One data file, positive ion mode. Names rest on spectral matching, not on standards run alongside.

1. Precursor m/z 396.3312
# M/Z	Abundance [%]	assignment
89.060	100.0	C4H9O2+
133.086	61.2	C6H13O3+
260.172	35.8
379.304	28.6	C20H43O6+ loss of NH3
239.148	24.9	C10H23O6+ loss of C10H23N
85.101	21.6	C6H13+
259.169	14.5
177.111	10.9	C8H17O4+
229.216	8.0
204.110	6.1
What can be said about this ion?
C20H46NO6+; most likely C20H42O6 as [M+NH4]+. No structure assigned. Class: Organooxygen compounds. Observed at 10.3 min.
Structure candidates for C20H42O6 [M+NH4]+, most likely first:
  2-[2-[2-[2-(2-decoxyethoxy)ethoxy]ethoxy]ethoxy]ethanol, CCCCCCCCCCOCCOCCOCCOCCOCCO (0.52)
  CCCCC(C)CCCCOCCOCCOCCOCCOCCO (0.06)
  CCCCCCC(C)CCOCCOCCOCCOCCOCCO (0.05)
  CC(C)CCCCCCCOCCOCCOCCOCCOCCO (0.04)
  CCCCCC(C)CCCOCCOCCOCCOCCOCCO (0.04)
  other (0.29)

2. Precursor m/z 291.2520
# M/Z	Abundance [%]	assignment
89.060	100.0
85.101	27.9	C6H13+
151.096	26.2	C6H15O4+ loss of C10H20
133.086	18.5
107.070	4.4	C4H11O3+ loss of C12H24O
Best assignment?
The ion is C16H35O4+. Class: Organooxygen compounds. Observed at 10.3 min.

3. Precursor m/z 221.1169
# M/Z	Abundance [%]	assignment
161.096	100.0	C11H13O+ loss of C2H4O2
221.117	80.9	C13H17O3+ precursor
165.054	74.3	C9H9O3+ loss of C4H8
179.106	46.9	C11H15O2+ loss of C2H2O
175.111	28.5	C12H15O+ loss of CH2O2
203.107	27.6	C13H15O2+ loss of H2O
137.060	13.2	C8H9O2+ loss of C5H8O
156.970	4.9
Identity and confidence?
C13H17O3+; most likely C13H16O3 as [M+H]+. No structure assigned. Observed at 10.4 min.
Structure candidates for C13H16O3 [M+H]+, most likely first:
  CC(=O)C=CC12OC1(C)C=CC(=O)C2(C)C (0.15)
  7-tert-butyl-1-oxaspiro[4.5]deca-6,9-diene-2,8-dione, CC(C)(C)C1=CC2(C=CC1=O)CCC(=O)O2 (0.05)
  other (0.80)

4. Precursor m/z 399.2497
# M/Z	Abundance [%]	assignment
199.073	100.0	C6H16O5P+
101.096	38.5	C6H13O+ from *CCOCCCC
299.161	37.5	C12H28O6P+ from *OP(=O)(OCCOCCCC)OCCOCCCC
83.085	25.4	C6H11+
98.984	17.2	H4O4P+
143.010	15.8	C2H8O5P+
399.250	5.9	C18H40O7P+ precursor
125.000	5.7	C2H6O4P+
Annotation?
Tri(butoxyethyl)phosphate, C18H39O7P, [M+H]+, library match (level 2). SMILES CCCCOCCOP(=O)(OCCOCCCC)OCCOCCCC. Belongs to Organic acids and derivatives / Organic phosphoric acids and derivatives. Observed at 10.4 min.

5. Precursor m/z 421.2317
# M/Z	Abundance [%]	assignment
421.232	100.0	C18H39NaO7P+ precursor
321.143	29.2	C12H27NaO6P+ loss of C6H12O
146.981	28.6	C2H5NaO4P+
221.055	10.0	C6H15NaO5P+
203.044	6.0	C6H13NaO4P+
90.977	3.9
80.948	3.9
194.115	2.6
216.922	2.3
158.964	2.3
What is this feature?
C18H39NaO7P+; most likely C18H39O7P as [M+Na]+. No structure assigned. Class: Organic phosphoric acids and derivatives. Observed at 10.4 min.
Structure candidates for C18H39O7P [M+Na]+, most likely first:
  Tri(butoxyethyl)phosphate, CCCCOCCOP(=O)(OCCOCCCC)OCCOCCCC (0.17)
  other (0.83)

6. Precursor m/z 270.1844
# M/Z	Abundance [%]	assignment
242.190	100.0	C17H24N+ loss of CO
270.185	69.3	C18H24NO+ precursor
214.159	20.9	C15H20N+ loss of C3H4O
200.143	19.5	C14H18N+ loss of C4H6O
172.112	6.9	C12H14N+ loss of C6H10O
184.112	5.3	C13H14N+ loss of C5H10O
What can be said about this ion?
C18H24NO+; most likely C18H23NO as [M+H]+. No structure assigned. Observed at 10.6 min.

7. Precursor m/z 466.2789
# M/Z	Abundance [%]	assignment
237.112	100.0	C13H17O4+
293.174	64.6	C17H25O4+ loss of C8H15NO3
209.116	23.9	C12H17O3+
111.080	22.7	C7H11O+
139.075	15.2	C8H11O2+
449.252	14.2	C25H37O7+ loss of NH3
181.049	8.6	C9H9O4+
What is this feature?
C25H40NO7+; most likely C25H36O7 as [M+NH4]+. No structure assigned. Observed at 10.6 min.

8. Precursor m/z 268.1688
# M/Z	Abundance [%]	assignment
212.143	100.0	C15H18N+ loss of C3H4O
268.169	31.8	C18H22NO+ precursor
210.127	11.7	C15H16N+ loss of C3H6O
90.977	11.1
What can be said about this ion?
The ion is C18H22NO+. Observed at 10.6 min.

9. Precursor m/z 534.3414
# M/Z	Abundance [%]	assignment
443.314	100.0	C28H43O4+ loss of C2H5NO3
389.232	77.1	C23H33O5+ loss of C7H15NO2
305.174	51.4	C18H25O4+
443.242	39.9
517.316	36.4	C30H45O7+ loss of NH3
499.304	33.8	C30H43O6+ loss of H2O + NH3
359.185	32.8	C21H27O5+ loss of C9H21NO2
225.148	26.5	C13H21O3+
181.122	25.3	C11H17O2+
433.258	25.1	C25H37O6+ loss of C5H11NO
471.310	25.0	C29H43O5+ loss of CH5NO2
121.101	22.6	C9H13+
415.247	22.4	C25H35O5+ loss of C5H13NO2
139.112	21.5	C9H15O+
453.299	15.9	C29H41O4+ loss of CH7NO3
369.242	14.5	C24H33O3+ loss of C6H15NO4
425.304	14.1	C28H41O3+ loss of C2H7NO4
341.174	13.5
95.085	12.7	C7H11+
219.174	12.4	C15H23O+
153.091	12.3	C9H13O2+
319.190	12.2	C19H27O4+
Which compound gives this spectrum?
C30H48NO7+; most likely C30H44O7 as [M+NH4]+. No structure assigned. Observed at 10.7 min.

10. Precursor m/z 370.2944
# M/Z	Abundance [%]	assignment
227.127	100.0	C12H19O4+ loss of C9H21N
121.065	72.7	C8H9O+
165.091	57.7	C10H13O2+
89.060	28.2
85.101	26.0	C6H13+
133.086	18.2
93.070	8.2	C7H9+
139.075	6.9	C8H11O2+
209.117	4.9
What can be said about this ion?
C21H40NO4+; most likely C21H36O4 as [M+NH4]+. No structure assigned. Class: Phenol ethers. Observed at 10.7 min.
Structure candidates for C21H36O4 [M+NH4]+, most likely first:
  CCCCCCC(C)(C)c1ccc(OCCOCCOCCO)cc1 (0.29)
  other (0.71)

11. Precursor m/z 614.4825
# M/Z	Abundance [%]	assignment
173.153	100.0	C10H21O2+
115.112	52.1	C7H15O+
227.200	46.9	C14H27O2+
117.091	37.2	C6H13O2+
101.096	10.6	C6H13O+
89.060	10.0	C4H9O2+
447.345	9.5
231.195	9.1	C13H27O3+
175.132	8.5	C9H19O3+
133.086	7.4	C6H13O3+
115.075	4.4	C6H11O2+
Which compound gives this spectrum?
C31H68NO10+; most likely C31H64O10 as [M+NH4]+. No structure assigned. Class: Organooxygen compounds. Observed at 10.7 min.
Structure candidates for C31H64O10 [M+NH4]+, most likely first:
  CCCCOCC(C)OCC(C)OCC(C)OCC(C)OCC(C)OCC(C)OCC(C)OCC(C)OCC(C)O (0.43)
  CCCCOC(C)COC(C)COC(C)COC(C)COC(C)COC(C)COC(C)COC(C)COC(C)CO (0.14)
  other (0.43)

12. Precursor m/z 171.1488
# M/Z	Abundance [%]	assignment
171.149	100.0	C9H19N2O+ precursor
89.071	71.0	C3H9N2O+ loss of C6H10
83.085	10.4	C6H11+ loss of C3H8N2O
130.159	3.5
100.112	3.1	C6H14N+ loss of C3H5NO
Best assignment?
The ion is C9H19N2O+. Observed at 10.8 min.
